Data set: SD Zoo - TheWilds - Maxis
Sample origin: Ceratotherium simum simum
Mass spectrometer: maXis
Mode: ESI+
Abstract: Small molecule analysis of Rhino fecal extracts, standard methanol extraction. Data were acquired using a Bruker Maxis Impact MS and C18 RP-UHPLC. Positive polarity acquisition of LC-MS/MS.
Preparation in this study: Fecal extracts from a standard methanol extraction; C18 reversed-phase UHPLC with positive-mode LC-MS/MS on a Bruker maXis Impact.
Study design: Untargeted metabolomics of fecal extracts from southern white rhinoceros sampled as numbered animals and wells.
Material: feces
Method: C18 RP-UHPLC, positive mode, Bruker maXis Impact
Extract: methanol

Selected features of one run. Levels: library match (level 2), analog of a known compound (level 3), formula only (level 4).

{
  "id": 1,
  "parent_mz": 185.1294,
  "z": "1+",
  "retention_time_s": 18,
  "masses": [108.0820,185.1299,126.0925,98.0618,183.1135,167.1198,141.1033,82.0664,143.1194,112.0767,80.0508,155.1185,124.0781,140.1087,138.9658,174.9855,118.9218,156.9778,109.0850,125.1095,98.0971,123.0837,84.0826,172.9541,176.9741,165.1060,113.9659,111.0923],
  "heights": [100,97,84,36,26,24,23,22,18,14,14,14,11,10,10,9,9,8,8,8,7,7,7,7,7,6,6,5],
  "assignment": ["C7H10N+ (loss of C2H7NO2)","C9H17N2O2+ (precursor)","C7H12NO+ (loss of C2H5NO)","C5H8NO+ (loss of C4H9NO)","","C9H15N2O+ (loss of H2O)","C7H13N2O+ (loss of C2H4O)","C5H8N+ (loss of C4H9NO2)","C7H15N2O+ (loss of C2H2O)","C6H10NO+ (loss of C3H7NO)","C5H6N+ (loss of C4H11NO2)","C8H15N2O+ (loss of CH2O)","","C8H14NO+ (loss of CH3NO)","","","","","","C7H13N2+ (loss of C2H4O2)","C6H12N+ (loss of C3H5NO2)","","C5H10N+ (loss of C4H7NO2)","","","","","C6H11N2+ (loss of C3H6O2)"]
}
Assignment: Composition C9H17N2O2+; not identified further. Confidence 0.99.

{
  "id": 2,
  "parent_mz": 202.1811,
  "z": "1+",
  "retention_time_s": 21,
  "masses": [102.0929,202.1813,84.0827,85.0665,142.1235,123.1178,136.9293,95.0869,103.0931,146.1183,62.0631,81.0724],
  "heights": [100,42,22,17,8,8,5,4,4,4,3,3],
  "assignment": ["C5H12NO+ (loss of C6H12O)","C11H24NO2+ (precursor)","C5H10N+ (loss of C6H14O2)","C5H9O+ (loss of C6H15NO)","","C9H15+ (loss of C2H9NO2)","","","","C7H16NO2+ (loss of C4H8)","",""]
}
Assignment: Formula C11H23NO2, ion [M+H]+. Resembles 4-Hydroxy-1-(2-hydroxyethyl)-2,2,6,6-tetramethylpiperidine (CC1(C)CC(O)CC(C)(C)N1CCO) but not peak for peak; possibly an isomer.

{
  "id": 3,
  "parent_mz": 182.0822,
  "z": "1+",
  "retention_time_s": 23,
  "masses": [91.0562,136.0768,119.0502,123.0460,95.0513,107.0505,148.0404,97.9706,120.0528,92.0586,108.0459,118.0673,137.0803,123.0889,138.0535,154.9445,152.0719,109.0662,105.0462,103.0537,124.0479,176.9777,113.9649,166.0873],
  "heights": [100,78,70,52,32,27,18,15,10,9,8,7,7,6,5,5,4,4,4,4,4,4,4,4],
  "assignment": ["C7H7+ (loss of C2H5NO3)","C8H10NO+ (loss of CH2O2)","C8H7O+ (loss of CH5NO2)","","","C7H7O+ (loss of C2H5NO2)","","","","","","","","","","","","","","","","","",""]
}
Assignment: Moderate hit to Tyrosine, NC(Cc1ccc(O)cc1)C(=O)O; C9H11NO3 as [M+H]+. The formula is firmer than the structure. Could also be 3-Hydroxyphenylalanine (NC(Cc1cccc(O)c1)C(=O)O).
